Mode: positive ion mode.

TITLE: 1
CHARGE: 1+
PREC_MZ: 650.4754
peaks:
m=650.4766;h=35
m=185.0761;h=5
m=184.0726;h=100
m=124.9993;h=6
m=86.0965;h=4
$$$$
PC 26:0, C34H68NO8P, [M+H]+; phosphatidylcholine by its class-specific fragments. It comes off at 17.0 min.
Fragment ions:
  650.4766 C34H69NO8P+ (precursor)
  124.9993 C2H6O4P+
  86.0965 C5H12N+

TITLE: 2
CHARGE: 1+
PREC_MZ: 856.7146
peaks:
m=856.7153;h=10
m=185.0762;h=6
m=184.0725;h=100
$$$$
ether phosphatidylcholine; PC O-42:2; C50H98NO7P; [M+H]+. Only the total of carbons and double bonds is known. It comes off at 17.2 min.

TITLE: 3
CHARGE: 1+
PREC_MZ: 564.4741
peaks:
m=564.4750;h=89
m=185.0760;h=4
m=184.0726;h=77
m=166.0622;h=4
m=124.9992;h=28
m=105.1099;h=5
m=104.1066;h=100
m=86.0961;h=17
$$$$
Formula only (level 4): C31H66NO5P, [M+H]+. It comes off at 17.2 min.
Fragment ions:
  564.4750 C31H67NO5P+ (precursor)
  124.9992 C2H6O4P+
  104.1066 C5H14NO+
  86.0961 C5H12N+

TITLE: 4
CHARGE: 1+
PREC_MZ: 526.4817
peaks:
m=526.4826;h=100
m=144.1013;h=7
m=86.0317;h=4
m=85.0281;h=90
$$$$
The ion is C32H64NO4+. Class: Fatty Acyls. Confidence 0.99. It comes off at 17.4 min.
Fragment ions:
  526.4826 C32H64NO4+ (precursor)
  144.1013 C7H14NO2+
  85.0281 C4H5O2+

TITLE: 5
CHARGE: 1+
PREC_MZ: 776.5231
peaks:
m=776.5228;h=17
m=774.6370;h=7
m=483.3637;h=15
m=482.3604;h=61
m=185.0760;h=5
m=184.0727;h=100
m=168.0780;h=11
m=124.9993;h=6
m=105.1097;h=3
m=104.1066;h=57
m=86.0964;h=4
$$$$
PC 36:7, C44H74NO8P, [M+H]+; phosphatidylcholine by its class-specific fragments. It comes off at 18.0 min.
Fragment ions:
  776.5228 C44H75NO8P+ (precursor)
  168.0780 C5H15NO3P+
  124.9993 C2H6O4P+
  104.1066 C5H14NO+
  86.0964 C5H12N+

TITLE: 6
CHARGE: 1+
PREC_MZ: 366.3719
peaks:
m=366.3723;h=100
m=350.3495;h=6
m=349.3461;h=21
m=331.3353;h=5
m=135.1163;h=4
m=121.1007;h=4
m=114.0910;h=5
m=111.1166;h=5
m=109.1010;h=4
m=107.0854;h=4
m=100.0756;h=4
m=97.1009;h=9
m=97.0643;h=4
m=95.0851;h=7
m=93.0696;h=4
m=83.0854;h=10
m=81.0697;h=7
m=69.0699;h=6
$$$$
The ion is C24H48NO+. Class: Fatty Acyls. Confidence 1.00. It comes off at 18.0 min.
Fragment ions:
  366.3723 C24H48NO+ (precursor)
  349.3461 C24H45O+
  331.3353 C24H43+
  135.1163 C10H15+
  121.1007 C9H13+
  114.0910 C6H12NO+
  111.1166 C8H15+
  109.1010 C8H13+
  107.0854 C8H11+
  100.0756 C5H10NO+
  97.1009 C7H13+
  97.0643 C6H9O+
  95.0851 C7H11+
  93.0696 C7H9+
  83.0854 C6H11+
  81.0697 C6H9+
  69.0699 C5H9+

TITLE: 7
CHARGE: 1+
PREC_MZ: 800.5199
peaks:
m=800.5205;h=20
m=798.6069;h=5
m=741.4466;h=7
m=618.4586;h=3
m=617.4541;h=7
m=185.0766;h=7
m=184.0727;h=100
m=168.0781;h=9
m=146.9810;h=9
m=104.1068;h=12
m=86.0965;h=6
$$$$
The ion is C44H76NNaO8P+. Class: Glycerophospholipids. Confidence 0.98. It comes off at 18.2 min.
Fragment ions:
  800.5205 C44H76NNaO8P+ (precursor)
  741.4466 C41H67NaO8P+
  146.9810 C2H5NaO4P+
  104.1068 C5H14NO+
  86.0965 C5H12N+

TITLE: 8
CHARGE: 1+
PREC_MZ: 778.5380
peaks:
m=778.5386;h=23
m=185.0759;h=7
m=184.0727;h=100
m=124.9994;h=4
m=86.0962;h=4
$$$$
Lipid: PC 36:6 (C44H76NO8P, [M+H]+). It comes off at 18.2 min.
Fragment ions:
  778.5386 C44H77NO8P+ (precursor)
  124.9994 C2H6O4P+
  86.0962 C5H12N+

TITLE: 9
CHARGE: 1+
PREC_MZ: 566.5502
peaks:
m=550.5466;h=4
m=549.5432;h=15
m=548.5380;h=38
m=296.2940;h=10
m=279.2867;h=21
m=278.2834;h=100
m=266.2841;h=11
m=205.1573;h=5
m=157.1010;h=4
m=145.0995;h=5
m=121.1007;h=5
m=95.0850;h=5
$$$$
Ion C36H72NO3+, likely [M+H]+ of C36H71NO3; structure open. Class: Sphingolipids. Confidence 0.99. It comes off at 20.8 min.
Fragment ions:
  548.5380 C36H70NO2+
  296.2940 C19H38NO+
  278.2834 C19H36N+
  266.2841 C18H36N+
  205.1573 C14H21O+
  121.1007 C9H13+
  95.0850 C7H11+

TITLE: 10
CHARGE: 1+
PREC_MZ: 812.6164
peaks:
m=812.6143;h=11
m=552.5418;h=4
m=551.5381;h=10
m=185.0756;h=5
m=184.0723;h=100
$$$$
phosphatidylcholine; PC 38:3; C46H86NO8P; [M+H]+. It comes off at 21.8 min.
Fragment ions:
  812.6143 C46H87NO8P+ (precursor)
  551.5381 C36H71O3+

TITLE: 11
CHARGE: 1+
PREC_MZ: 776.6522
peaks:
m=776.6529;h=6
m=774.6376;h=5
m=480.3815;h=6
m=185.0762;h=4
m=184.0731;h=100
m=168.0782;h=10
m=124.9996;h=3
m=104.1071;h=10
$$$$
Lipid: PC O-36:0 (C44H90NO7P, [M+H]+). Sum composition; the individual chains are not resolved. It comes off at 24.8 min.
Fragment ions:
  776.6529 C44H91NO7P+ (precursor)
  480.3815 C25H55NO5P+
  168.0782 C5H15NO3P+
  104.1071 C5H14NO+

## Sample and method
Sample origin: Dictyonella (sponge)
Extract: dichloromethane-methanol (1:1)
Method: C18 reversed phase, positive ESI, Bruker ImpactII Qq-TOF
Setting: Solomon Islands
Material: frozen sponge tissue
Project: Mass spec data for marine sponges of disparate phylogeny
